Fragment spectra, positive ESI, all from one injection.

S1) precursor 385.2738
385.273 [703] <C25H37O3+ (precursor)>
131.086 [330] <C10H11+>
119.085 [282] <C9H11+>
117.070 [401] <C9H9+>
107.085 [228] <C8H11+>
105.070 [530] <C8H9+>
95.085 [326] <C7H11+>
95.049 [223] <C6H7O+>
93.070 [684] <C7H9+>
91.066 [235]
81.070 [515] <C6H9+>
79.054 [917] <C6H7+>
67.054 [999] <C5H7+>
55.054 [250] <C4H7+>
Result: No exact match. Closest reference: Iloprost, CC#CCC(C)C(O)C=CC1C(O)CC2CC(=CCCCC(=O)O)CC21 ([M+H-H2O]+ 343.2268), shifted by +42.0470 (+C3H6). That gives C25H37O3+. The formula is firmer than the structure. Retention time: 7.3 min.

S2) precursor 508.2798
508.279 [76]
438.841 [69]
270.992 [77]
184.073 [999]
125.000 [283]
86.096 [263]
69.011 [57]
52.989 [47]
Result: No confident match or formula. Retention time: 7.3 min.

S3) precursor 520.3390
520.344 [69] <C26H51NO7P+ (precursor)>
184.073 [999] <C5H15NO4P+>
125.000 [211] <C2H6O4P+>
104.107 [86] <C5H14NO+>
91.063 [65]
86.096 [304] <C5H12N+>
71.073 [20]
60.081 [57] <C3H10N+>
Result: lysophosphatidylcholine; LPC 18:2; C26H50NO7P; [M+H]+. The chain is known only by its carbons and double bonds. Retention time: 7.3 min.

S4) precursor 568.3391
568.339 [292] <C30H51NO7P+ (precursor)>
550.328 [70] <C30H49NO6P+ (loss of H2O)>
184.073 [903] <C5H15NO4P+>
125.000 [261] <C2H6O4P+>
104.107 [999] <C5H14NO+>
98.984 [38]
86.096 [489] <C5H12N+>
71.073 [63]
60.081 [165] <C3H10N+>
Result: Fragments are those of a lysophosphatidylcholine. Mass fits LPC 22:6, C30H50NO7P, as [M+H]+. Double-bond position and branching are not determined. Retention time: 7.3 min.

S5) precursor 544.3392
544.339 [315] <C28H51NO7P+ (precursor)>
526.328 [70] <C28H49NO6P+ (loss of H2O)>
184.073 [938] <C5H15NO4P+>
125.000 [243] <C2H6O4P+>
104.107 [999] <C5H14NO+>
98.984 [35]
86.096 [491] <C5H12N+>
71.073 [57]
60.081 [151] <C3H10N+>
Result: Lipid: LPC 20:4 (C28H50NO7P, [M+H]+). The chain is known only by its carbons and double bonds. Retention time: 7.3 min.

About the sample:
Organism or sample type: Mus musculus
Acquired on: Q Exactive
Extract: 70% methanol
Material: liver
Title: BAAT knockout mouse metabolome
